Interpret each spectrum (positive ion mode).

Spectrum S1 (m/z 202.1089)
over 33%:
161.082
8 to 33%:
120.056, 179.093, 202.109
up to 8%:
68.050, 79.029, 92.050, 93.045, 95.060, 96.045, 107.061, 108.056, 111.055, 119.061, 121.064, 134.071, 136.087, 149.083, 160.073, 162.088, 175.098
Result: Composition C10H12N5+; not identified further. Observed at 5.7 min.
Peak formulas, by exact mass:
79.029 = C4H3N2+
93.045 = C5H5N2+
120.056 = C6H6N3+ (loss of C4H6N2)
161.082 = C8H9N4+ (loss of C2H3N)
202.109 = precursor

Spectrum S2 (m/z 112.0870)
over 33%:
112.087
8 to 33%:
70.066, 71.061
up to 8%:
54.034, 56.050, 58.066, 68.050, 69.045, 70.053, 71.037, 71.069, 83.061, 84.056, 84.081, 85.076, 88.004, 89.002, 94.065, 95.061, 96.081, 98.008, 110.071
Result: Composition C5H10N3+; not identified further. Observed at 10.7 min.
Peak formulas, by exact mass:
54.034 = C3H4N+ (loss of C2H6N2)
56.050 = C3H6N+ (loss of C2H4N2)
68.050 = C4H6N+ (loss of CH4N2)
69.045 = C3H5N2+ (loss of C2H5N)
70.066 = C4H8N+ (loss of CH2N2)
71.061 = C3H7N2+ (loss of C2H3N)
83.061 = C4H7N2+ (loss of CH3N)
84.056 = C3H6N3+ (loss of C2H4)
85.076 = C4H9N2+ (loss of HCN)
95.061 = C5H7N2+ (loss of NH3)
112.087 = precursor

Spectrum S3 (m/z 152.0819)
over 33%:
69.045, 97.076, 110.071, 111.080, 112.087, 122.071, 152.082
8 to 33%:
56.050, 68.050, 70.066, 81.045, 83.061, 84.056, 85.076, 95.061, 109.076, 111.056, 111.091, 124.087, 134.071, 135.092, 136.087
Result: Composition C7H10N3O+; not identified further. Observed at 5.5 min.
Peak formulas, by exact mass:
56.050 = C3H6N+ (loss of C4H4N2O)
68.050 = C4H6N+ (loss of C3H4N2O)
69.045 = C3H5N2+ (loss of C4H5NO)
70.066 = C4H8N+ (loss of C3H2N2O)
81.045 = C4H5N2+ (loss of C3H5NO)
83.061 = C4H7N2+ (loss of C3H3NO)
84.056 = C3H6N3+ (loss of C4H4O)
85.076 = C4H9N2+ (loss of C3HNO)
95.061 = C5H7N2+ (loss of C2H3NO)
97.076 = C5H9N2+ (loss of C2HNO)
109.076 = C6H9N2+ (loss of HNCO)
110.071 = C5H8N3+ (loss of C2H2O)
111.056 = C5H7N2O+ (loss of C2H3N)
122.071 = C6H8N3+ (loss of CH2O)
124.087 = C6H10N3+ (loss of CO)
134.071 = C7H8N3+ (loss of H2O)
152.082 = precursor

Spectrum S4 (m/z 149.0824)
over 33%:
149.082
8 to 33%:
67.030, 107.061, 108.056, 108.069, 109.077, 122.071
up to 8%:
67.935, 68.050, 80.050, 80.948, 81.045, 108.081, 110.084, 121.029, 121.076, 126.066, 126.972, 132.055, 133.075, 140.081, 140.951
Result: Composition C7H9N4+; not identified further. Observed at 5.8 min.
Peak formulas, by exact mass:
67.030 = C3H3N2+ (loss of C4H6N2)
68.050 = C4H6N+ (loss of C3H3N3)
80.050 = C5H6N+ (loss of C2H3N3)
81.045 = C4H5N2+ (loss of C3H4N2)
107.061 = C6H7N2+ (loss of CH2N2)
108.056 = C5H6N3+ (loss of C2H3N)
108.069 = C6H8N2+•
109.077 = C6H9N2+ (loss of CN2)
122.071 = C6H8N3+ (loss of HCN)
132.055 = C7H6N3+ (loss of NH3)
149.082 = precursor

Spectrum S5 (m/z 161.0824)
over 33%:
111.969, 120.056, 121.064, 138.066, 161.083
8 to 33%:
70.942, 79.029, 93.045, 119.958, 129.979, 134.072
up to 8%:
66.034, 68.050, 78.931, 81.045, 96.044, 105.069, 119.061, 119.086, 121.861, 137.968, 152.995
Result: Composition C8H9N4+; not identified further. Observed at 10.6 min.
Peak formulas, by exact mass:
66.034 = C4H4N+ (loss of C4H5N3)
68.050 = C4H6N+ (loss of C4H3N3)
79.029 = C4H3N2+ (loss of C4H6N2)
81.045 = C4H5N2+ (loss of C4H4N2)
93.045 = C5H5N2+ (loss of C3H4N2)
119.061 = C7H7N2+ (loss of CH2N2)
120.056 = C6H6N3+ (loss of C2H3N)
121.064 = C6H7N3+•
134.072 = C7H8N3+ (loss of HCN)
161.083 = precursor

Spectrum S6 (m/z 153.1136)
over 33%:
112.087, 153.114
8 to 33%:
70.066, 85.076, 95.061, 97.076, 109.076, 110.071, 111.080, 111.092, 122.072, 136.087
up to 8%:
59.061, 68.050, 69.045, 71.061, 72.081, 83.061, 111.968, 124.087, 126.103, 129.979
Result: Composition C7H13N4+; not identified further. Observed at 10.8 min.
Peak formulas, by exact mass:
59.061 = C2H7N2+ (loss of C5H6N2)
68.050 = C4H6N+ (loss of C3H7N3)
69.045 = C3H5N2+ (loss of C4H8N2)
70.066 = C4H8N+ (loss of C3H5N3)
71.061 = C3H7N2+ (loss of C4H6N2)
72.081 = C4H10N+ (loss of C3H3N3)
83.061 = C4H7N2+ (loss of C3H6N2)
85.076 = C4H9N2+ (loss of C3H4N2)
95.061 = C5H7N2+ (loss of C2H6N2)
97.076 = C5H9N2+ (loss of C2H4N2)
109.076 = C6H9N2+ (loss of CH4N2)
110.071 = C5H8N3+ (loss of C2H5N)
111.092 = C6H11N2+ (loss of CH2N2)
112.087 = C5H10N3+ (loss of C2H3N)
122.072 = C6H8N3+ (loss of CH5N)
124.087 = C6H10N3+ (loss of CH3N)
126.103 = C6H12N3+ (loss of HCN)
136.087 = C7H10N3+ (loss of NH3)
153.114 = precursor

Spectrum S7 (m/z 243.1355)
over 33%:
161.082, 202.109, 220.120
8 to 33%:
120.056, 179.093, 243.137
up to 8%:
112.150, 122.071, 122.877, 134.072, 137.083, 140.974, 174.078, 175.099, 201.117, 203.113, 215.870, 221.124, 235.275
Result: Composition C12H15N6+; not identified further. Another ion of the same compound would help confirm this. Observed at 5.6 min.
Peak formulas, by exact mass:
120.056 = C6H6N3+
122.071 = C6H8N3+
134.072 = C7H8N3+
161.082 = C8H9N4+ (loss of C4H6N2)
174.078 = C8H8N5+ (loss of C4H7N)
202.109 = C10H12N5+ (loss of C2H3N)
243.137 = precursor

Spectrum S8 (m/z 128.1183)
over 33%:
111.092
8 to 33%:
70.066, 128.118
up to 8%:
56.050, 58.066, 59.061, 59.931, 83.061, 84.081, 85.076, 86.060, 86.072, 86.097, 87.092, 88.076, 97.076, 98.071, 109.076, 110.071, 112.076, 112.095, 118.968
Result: Composition C6H14N3+; not identified further. Observed at 10.8 min.
Peak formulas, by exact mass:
58.066 = C3H8N+ (loss of C3H6N2)
70.066 = C4H8N+ (loss of C2H6N2)
84.081 = C5H10N+ (loss of CH4N2)
85.076 = C4H9N2+ (loss of C2H5N)
111.092 = C6H11N2+ (loss of NH3)
128.118 = precursor
Possible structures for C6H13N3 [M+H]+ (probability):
(2-methyl-1,4,5,6-tetrahydropyrimidin-6-yl)methanamine, CC1=NCCC(CN)N1, p=6%
3-(3-aminopropylamino)propanenitrile, N#CCCNCCCN, p=6%
other, p=88%

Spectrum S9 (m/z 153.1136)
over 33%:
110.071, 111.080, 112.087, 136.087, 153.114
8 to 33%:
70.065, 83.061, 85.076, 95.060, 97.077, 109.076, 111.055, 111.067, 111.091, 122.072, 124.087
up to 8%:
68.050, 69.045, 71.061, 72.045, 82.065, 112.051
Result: Composition C7H13N4+; not identified further. Observed at 5.8 min.
Peak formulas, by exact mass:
68.050 = C4H6N+ (loss of C3H7N3)
69.045 = C3H5N2+ (loss of C4H8N2)
70.065 = C4H8N+ (loss of C3H5N3)
71.061 = C3H7N2+ (loss of C4H6N2)
82.065 = C5H8N+ (loss of C2H5N3)
83.061 = C4H7N2+ (loss of C3H6N2)
85.076 = C4H9N2+ (loss of C3H4N2)
95.060 = C5H7N2+ (loss of C2H6N2)
97.077 = C5H9N2+ (loss of C2H4N2)
109.076 = C6H9N2+ (loss of CH4N2)
110.071 = C5H8N3+ (loss of C2H5N)
111.067 = C4H7N4+ (loss of C3H6)
111.091 = C6H11N2+ (loss of CH2N2)
112.087 = C5H10N3+ (loss of C2H3N)
122.072 = C6H8N3+ (loss of CH5N)
124.087 = C6H10N3+ (loss of CH3N)
136.087 = C7H10N3+ (loss of NH3)
153.114 = precursor

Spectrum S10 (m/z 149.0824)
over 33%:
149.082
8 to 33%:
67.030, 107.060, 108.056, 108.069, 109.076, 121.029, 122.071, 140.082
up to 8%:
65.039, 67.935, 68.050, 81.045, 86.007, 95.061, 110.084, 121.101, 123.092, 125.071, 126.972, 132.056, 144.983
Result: Composition C7H9N4+; not identified further. Observed at 10.7 min.
Peak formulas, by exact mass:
65.039 = C5H5+ (loss of C2H4N4)
67.030 = C3H3N2+ (loss of C4H6N2)
68.050 = C4H6N+ (loss of C3H3N3)
81.045 = C4H5N2+ (loss of C3H4N2)
95.061 = C5H7N2+ (loss of C2H2N2)
107.060 = C6H7N2+ (loss of CH2N2)
108.056 = C5H6N3+ (loss of C2H3N)
108.069 = C6H8N2+•
109.076 = C6H9N2+ (loss of CN2)
122.071 = C6H8N3+ (loss of HCN)
132.056 = C7H6N3+ (loss of NH3)
149.082 = precursor

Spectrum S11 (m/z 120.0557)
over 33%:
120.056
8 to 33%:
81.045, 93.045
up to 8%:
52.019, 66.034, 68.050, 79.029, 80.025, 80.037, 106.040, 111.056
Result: Composition C6H6N3+; not identified further. Observed at 5.6 min.
Peak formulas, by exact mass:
52.019 = C3H2N+ (loss of C3H4N2)
66.034 = C4H4N+ (loss of C2H2N2)
79.029 = C4H3N2+ (loss of C2H3N)
80.037 = C4H4N2+•
81.045 = C4H5N2+ (loss of C2HN)
93.045 = C5H5N2+ (loss of HCN)
106.040 = C5H4N3+ (loss of CH2)
120.056 = precursor

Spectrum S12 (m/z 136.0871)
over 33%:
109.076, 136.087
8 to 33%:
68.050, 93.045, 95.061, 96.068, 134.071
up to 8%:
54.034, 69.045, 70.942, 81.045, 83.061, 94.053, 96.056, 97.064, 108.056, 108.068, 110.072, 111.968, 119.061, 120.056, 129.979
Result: Composition C7H10N3+; not identified further. Observed at 10.7 min.
Peak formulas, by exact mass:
54.034 = C3H4N+ (loss of C4H6N2)
68.050 = C4H6N+ (loss of C3H4N2)
69.045 = C3H5N2+ (loss of C4H5N)
81.045 = C4H5N2+ (loss of C3H5N)
83.061 = C4H7N2+ (loss of C3H3N)
93.045 = C5H5N2+ (loss of C2H5N)
94.053 = C5H6N2+•
95.061 = C5H7N2+ (loss of C2H3N)
96.056 = C4H6N3+ (loss of C3H4)
108.056 = C5H6N3+ (loss of C2H4)
109.076 = C6H9N2+ (loss of HCN)
110.072 = C5H8N3+ (loss of C2H2)
119.061 = C7H7N2+ (loss of NH3)
120.056 = C6H6N3+ (loss of CH4)
136.087 = precursor

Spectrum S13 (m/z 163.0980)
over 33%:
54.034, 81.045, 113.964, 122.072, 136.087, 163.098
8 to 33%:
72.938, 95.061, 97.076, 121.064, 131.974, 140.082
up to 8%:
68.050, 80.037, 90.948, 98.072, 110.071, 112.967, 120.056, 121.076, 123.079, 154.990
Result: Composition C8H11N4+; not identified further. Observed at 5.8 min.
Peak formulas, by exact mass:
54.034 = C3H4N+
68.050 = C4H6N+ (loss of C4H5N3)
81.045 = C4H5N2+ (loss of C4H6N2)
95.061 = C5H7N2+ (loss of C3H4N2)
97.076 = C5H9N2+ (loss of C3H2N2)
110.071 = C5H8N3+ (loss of C3H3N)
120.056 = C6H6N3+ (loss of C2H5N)
121.064 = C6H7N3+•
121.076 = C7H9N2+ (loss of CH2N2)
122.072 = C6H8N3+ (loss of C2H3N)
136.087 = C7H10N3+ (loss of HCN)
163.098 = precursor

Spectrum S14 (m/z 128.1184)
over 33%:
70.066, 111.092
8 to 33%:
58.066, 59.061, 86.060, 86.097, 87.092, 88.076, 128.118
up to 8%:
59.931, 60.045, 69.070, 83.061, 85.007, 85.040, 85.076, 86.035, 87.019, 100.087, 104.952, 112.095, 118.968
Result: Composition C6H14N3+; not identified further. Observed at 5.8 min.
Peak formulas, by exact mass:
58.066 = C3H8N+ (loss of C3H6N2)
59.061 = C2H7N2+ (loss of C4H7N)
70.066 = C4H8N+ (loss of C2H6N2)
86.097 = C5H12N+ (loss of CH2N2)
87.092 = C4H11N2+ (loss of C2H3N)
100.087 = C4H10N3+ (loss of C2H4)
111.092 = C6H11N2+ (loss of NH3)
128.118 = precursor

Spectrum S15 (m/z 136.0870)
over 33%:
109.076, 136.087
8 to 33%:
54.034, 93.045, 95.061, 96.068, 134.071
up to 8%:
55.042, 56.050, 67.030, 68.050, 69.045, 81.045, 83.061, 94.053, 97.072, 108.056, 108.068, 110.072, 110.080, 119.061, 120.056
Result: Composition C7H10N3+; not identified further. Observed at 5.7 min.
Peak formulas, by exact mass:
54.034 = C3H4N+ (loss of C4H6N2)
68.050 = C4H6N+ (loss of C3H4N2)
93.045 = C5H5N2+ (loss of C2H5N)
94.053 = C5H6N2+•
95.061 = C5H7N2+ (loss of C2H3N)
109.076 = C6H9N2+ (loss of HCN)
136.087 = precursor

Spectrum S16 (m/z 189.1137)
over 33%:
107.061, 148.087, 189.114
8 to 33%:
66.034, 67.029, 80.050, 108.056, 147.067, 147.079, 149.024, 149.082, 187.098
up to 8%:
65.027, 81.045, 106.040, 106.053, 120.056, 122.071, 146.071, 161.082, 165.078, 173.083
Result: Composition C10H13N4+; not identified further. Observed at 5.7 min.
Peak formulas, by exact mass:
66.034 = C4H4N+
67.029 = C3H3N2+
80.050 = C5H6N+
81.045 = C4H5N2+
106.040 = C5H4N3+ (loss of C5H9N)
107.061 = C6H7N2+ (loss of C4H6N2)
108.056 = C5H6N3+ (loss of C5H7N)
120.056 = C6H6N3+ (loss of C4H7N)
122.071 = C6H8N3+ (loss of C4H5N)
146.071 = C8H8N3+ (loss of C2H5N)
147.067 = C7H7N4+ (loss of C3H6)
147.079 = C8H9N3+•
148.087 = C8H10N3+ (loss of C2H3N)
149.082 = C7H9N4+ (loss of C3H4)
161.082 = C8H9N4+ (loss of C2H4)
173.083 = C9H9N4+ (loss of CH4)
189.114 = precursor

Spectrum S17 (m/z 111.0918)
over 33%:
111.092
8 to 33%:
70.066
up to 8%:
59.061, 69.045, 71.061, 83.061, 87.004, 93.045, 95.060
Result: Composition C6H11N2+; not identified further. Observed at 5.9 min.
Peak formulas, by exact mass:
59.061 = C2H7N2+ (loss of C4H4)
69.045 = C3H5N2+ (loss of C3H6)
70.066 = C4H8N+ (loss of C2H3N)
83.061 = C4H7N2+ (loss of C2H4)
95.060 = C5H7N2+ (loss of CH4)
111.092 = precursor

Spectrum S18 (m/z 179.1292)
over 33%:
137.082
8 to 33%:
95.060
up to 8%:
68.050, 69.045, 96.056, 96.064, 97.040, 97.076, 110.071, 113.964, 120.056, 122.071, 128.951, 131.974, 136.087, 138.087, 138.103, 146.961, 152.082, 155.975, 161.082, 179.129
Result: Composition C9H15N4+; not identified further. Observed at 5.7 min.
Peak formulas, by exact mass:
68.050 = C4H6N+
95.060 = C5H7N2+ (loss of C4H8N2)
110.071 = C5H8N3+ (loss of C4H7N)
120.056 = C6H6N3+ (loss of C3H9N)
137.082 = C6H9N4+ (loss of C3H6)
179.129 = precursor

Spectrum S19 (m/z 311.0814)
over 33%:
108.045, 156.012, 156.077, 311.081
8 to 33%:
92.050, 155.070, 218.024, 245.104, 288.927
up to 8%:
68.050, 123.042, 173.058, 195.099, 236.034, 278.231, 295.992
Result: Neutral formula C12H14N4O4S ([M+H]+); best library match Sulfadimethoxine, SMILES COc1cc(NS(=O)(=O)c2ccc(N)cc2)nc(OC)n1. (Benzene and substituted derivatives). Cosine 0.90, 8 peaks. Observed at 10.2 min.
Peak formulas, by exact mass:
92.050 = C6H6N+
108.045 = C6H6NO+
155.070 = C8H11O3+
156.012 = C6H6NO2S+
156.077 = C6H10N3O2+
218.024 = C6H8N3O4S+ (loss of C6H7N)
245.104 = C12H13N4O2+ (loss of H2O2S)
311.081 = precursor

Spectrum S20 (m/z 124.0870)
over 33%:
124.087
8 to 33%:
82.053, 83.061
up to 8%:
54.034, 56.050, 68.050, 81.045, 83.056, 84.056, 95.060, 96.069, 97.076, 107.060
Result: Composition C6H10N3+; not identified further. Observed at 5.6 min.
Peak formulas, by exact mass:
54.034 = C3H4N+ (loss of C3H6N2)
56.050 = C3H6N+ (loss of C3H4N2)
68.050 = C4H6N+ (loss of C2H4N2)
81.045 = C4H5N2+ (loss of C2H5N)
83.061 = C4H7N2+ (loss of C2H3N)
95.060 = C5H7N2+ (loss of CH3N)
97.076 = C5H9N2+ (loss of HCN)
107.060 = C6H7N2+ (loss of NH3)
124.087 = precursor

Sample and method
Organism listed for the study: Bacteria
MS platform: Q Exactive
Run details: strain: JB232; treatment: iron added
Study: Cheese culture extracts 20190516
